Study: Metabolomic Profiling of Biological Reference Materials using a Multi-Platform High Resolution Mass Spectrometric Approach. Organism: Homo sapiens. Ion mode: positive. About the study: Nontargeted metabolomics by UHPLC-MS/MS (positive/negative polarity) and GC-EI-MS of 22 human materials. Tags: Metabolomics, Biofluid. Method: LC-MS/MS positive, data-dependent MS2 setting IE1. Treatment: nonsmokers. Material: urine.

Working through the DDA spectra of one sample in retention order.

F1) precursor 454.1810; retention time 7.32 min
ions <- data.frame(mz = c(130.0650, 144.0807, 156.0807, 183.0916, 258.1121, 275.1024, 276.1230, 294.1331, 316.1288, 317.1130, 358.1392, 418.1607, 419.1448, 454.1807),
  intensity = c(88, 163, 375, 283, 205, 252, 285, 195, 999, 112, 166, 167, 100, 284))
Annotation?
Peaks explained: 316.1288 C16H18N3O4+, 156.0807 C11H10N+. Ion C20H28N3O9+, likely [M+H]+ of C20H27N3O9; structure open.

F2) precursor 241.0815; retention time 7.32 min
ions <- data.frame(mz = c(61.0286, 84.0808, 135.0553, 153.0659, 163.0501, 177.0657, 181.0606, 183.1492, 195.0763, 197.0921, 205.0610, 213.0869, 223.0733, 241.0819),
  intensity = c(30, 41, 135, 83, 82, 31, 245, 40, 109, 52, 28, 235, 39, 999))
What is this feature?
Fragments: 213.0869 C9H13N2O4+, 181.0606 C8H9N2O3+. Ion C10H13N2O5+, likely [M+H]+ of C10H12N2O5; structure open.

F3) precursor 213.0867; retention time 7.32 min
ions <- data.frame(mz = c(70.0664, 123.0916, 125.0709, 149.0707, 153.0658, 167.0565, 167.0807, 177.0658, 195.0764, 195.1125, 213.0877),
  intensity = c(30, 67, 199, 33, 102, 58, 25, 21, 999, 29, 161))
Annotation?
Ion formula C9H13N2O4+; adduct and structure open.

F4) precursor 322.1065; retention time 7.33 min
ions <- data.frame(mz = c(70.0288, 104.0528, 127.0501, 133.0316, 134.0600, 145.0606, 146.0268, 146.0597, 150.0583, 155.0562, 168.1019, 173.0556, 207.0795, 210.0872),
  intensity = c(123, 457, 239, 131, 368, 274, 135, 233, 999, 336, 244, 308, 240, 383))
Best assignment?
Ion C11H20N3O6S+, likely [M+H]+ of C11H19N3O6S; structure open.
Structure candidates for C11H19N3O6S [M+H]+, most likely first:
- Asp-Gly-Met, CSCCC(NC(=O)CNC(=O)C(N)CC(=O)O)C(=O)O: 10%
- other: 90%

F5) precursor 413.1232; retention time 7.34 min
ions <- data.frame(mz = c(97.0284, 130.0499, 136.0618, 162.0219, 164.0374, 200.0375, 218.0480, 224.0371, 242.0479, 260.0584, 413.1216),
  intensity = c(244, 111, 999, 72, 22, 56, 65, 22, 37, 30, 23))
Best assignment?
Peaks explained: 218.0480 C8H12NO4S+, 200.0375 C8H10NO3S+, 162.0219 C5H8NO3S+, 136.0618 C5H6N5+, 130.0499 C5H8NO3+, 97.0284 C5H5O2+. Ion C15H21N6O6S+, likely [M+H]+ of C15H20N6O6S; structure open. Class: 5'-deoxyribonucleosides.
Structure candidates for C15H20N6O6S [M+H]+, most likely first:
- CC(=O)NC(CSCC1OC(n2cnc3c(N)ncnc32)C(O)C1O)C(=O)O (in silico): 22%
- other: 78%

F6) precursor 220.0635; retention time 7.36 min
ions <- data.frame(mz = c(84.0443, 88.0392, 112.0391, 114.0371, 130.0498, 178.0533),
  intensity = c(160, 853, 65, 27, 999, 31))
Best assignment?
Peaks explained: 130.0498 C5H8NO3+, 88.0392 C3H6NO2+. Ion formula C8H14NO4S+; adduct and structure open. Class: Carboxylic acids and derivatives.

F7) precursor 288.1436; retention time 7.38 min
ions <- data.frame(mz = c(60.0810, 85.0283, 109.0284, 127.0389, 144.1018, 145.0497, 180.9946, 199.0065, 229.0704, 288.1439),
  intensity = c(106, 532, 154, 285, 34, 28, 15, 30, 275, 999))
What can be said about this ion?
Ion formula C13H22NO6+; adduct and structure open. Class: Fatty Acyls.

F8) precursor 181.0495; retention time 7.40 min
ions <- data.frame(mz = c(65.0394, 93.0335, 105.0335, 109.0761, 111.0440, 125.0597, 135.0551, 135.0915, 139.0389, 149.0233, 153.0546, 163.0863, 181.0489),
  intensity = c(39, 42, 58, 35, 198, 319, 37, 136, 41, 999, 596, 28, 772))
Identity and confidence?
Main product ions: 153.0546 C8H9O3+, 149.0233 C8H5O3+. Ion formula C9H9O4+; adduct and structure open.
Structure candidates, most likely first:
- Vanillylmandelic acid, COc1cc(C(O)C(=O)O)ccc1O as [M+H-H2O]+: 30%
- 4-hydroxy-5-methoxyphthalaldehyde, COc1cc(C=O)c(C=O)cc1O as [M+H]+: 5%
- 4-Hydroxy-5-methoxyisophthalaldehyde, COc1cc(C=O)cc(C=O)c1O as [M+H]+: 5%
- other: 60%

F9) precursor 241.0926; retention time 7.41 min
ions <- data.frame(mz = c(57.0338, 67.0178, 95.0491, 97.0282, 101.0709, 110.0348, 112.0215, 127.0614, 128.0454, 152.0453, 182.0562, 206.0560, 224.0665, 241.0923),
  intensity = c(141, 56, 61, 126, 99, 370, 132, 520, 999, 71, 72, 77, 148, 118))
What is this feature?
Main product ions: 128.0454 C4H6N3O2+, 127.0614 C4H7N4O+, 110.0348 C4H4N3O+. Ion formula C9H13N4O4+; adduct and structure open.

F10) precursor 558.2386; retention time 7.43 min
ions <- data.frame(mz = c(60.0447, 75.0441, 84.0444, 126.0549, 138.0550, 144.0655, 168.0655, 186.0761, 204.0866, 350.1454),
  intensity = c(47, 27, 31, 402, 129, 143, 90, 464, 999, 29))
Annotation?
Ion formula C22H40NO15+; adduct and structure open.

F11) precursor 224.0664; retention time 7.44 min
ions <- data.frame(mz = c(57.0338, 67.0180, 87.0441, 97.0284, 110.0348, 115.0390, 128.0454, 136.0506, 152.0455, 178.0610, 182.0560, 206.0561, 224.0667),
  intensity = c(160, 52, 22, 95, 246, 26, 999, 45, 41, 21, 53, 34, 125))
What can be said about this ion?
Peaks explained: 128.0454 C4H6N3O2+, 110.0348 C4H4N3O+, 97.0284 C5H5O2+, 57.0338 C3H5O+. Ion formula C9H10N3O4+; adduct and structure open.

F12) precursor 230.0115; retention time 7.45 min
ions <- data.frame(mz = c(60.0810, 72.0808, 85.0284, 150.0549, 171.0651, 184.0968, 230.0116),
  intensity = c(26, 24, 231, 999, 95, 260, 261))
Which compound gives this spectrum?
Ion formula C8H8NO5S+; adduct and structure open. Another ion of the same compound would help confirm this.
